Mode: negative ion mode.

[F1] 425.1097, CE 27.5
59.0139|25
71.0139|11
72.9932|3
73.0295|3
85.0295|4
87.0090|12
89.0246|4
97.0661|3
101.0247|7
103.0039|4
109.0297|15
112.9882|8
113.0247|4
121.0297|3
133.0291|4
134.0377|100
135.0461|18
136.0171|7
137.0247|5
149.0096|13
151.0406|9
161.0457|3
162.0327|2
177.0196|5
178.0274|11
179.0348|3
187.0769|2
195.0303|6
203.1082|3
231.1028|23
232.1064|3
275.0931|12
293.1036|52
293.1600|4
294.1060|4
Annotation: C19H21O11-; most likely C19H22O11 as [M-H]-. No structure assigned. (p = 0.94).
Annotated peaks: 293.1036 C15H17O6-; 275.0931 C15H15O5-; 231.1028 C14H15O3-; 195.0303 C9H7O5-; 178.0274 C9H6O4-•; 177.0196 C9H5O4-; 151.0406 C8H7O3-; 149.0096 C4H5O6-; 137.0247 C7H5O3-; 135.0461 C8H7O2-; 134.0377 C8H6O2-•; 112.9882 C4HO4-; 109.0297 C6H5O2-; 101.0247 C4H5O3-; 87.0090 C3H3O3-; 71.0139 C3H3O2-; 59.0139 C2H3O2-

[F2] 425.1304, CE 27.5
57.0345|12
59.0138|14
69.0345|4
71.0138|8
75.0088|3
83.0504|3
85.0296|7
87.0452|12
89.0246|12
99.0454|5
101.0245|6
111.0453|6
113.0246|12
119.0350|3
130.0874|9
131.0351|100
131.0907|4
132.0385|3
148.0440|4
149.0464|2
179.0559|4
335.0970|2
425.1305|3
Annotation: Ion formula C16H25O13-; adduct and structure open. (p = 0.96).
Annotated peaks: 425.1305 precursor; 179.0559 C6H11O6-; 131.0351 C5H7O4-; 113.0246 C5H5O3-; 111.0453 C6H7O2-; 101.0245 C4H5O3-; 99.0454 C5H7O2-; 89.0246 C3H5O3-; 87.0452 C4H7O2-; 85.0296 C4H5O2-; 71.0138 C3H3O2-; 59.0138 C2H3O2-; 57.0345 C3H5O-

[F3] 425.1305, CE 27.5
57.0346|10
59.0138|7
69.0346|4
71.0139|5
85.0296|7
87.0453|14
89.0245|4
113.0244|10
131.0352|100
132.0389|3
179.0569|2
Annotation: Ion formula C16H25O13-; adduct and structure open. (p = 0.96).
Annotated peaks: 131.0352 C5H7O4-; 113.0244 C5H5O3-; 87.0453 C4H7O2-; 85.0296 C4H5O2-; 71.0139 C3H3O2-; 69.0346 C4H5O-; 59.0138 C2H3O2-; 57.0346 C3H5O-

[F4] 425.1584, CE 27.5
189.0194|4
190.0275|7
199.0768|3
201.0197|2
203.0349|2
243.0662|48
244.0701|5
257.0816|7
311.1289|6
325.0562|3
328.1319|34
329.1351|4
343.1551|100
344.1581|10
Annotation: No confident match or formula.

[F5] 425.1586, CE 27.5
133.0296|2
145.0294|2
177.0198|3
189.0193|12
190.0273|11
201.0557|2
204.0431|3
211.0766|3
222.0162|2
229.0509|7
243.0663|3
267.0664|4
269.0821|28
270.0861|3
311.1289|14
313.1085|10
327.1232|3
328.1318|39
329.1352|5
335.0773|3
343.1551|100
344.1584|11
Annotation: Unknown.

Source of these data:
Source given for the study: Clematis chinensis
Mass spectrometer: Q Exactive
Project: Reference metabolome of Clematis chinensis, several tissues, redundant spectra removed
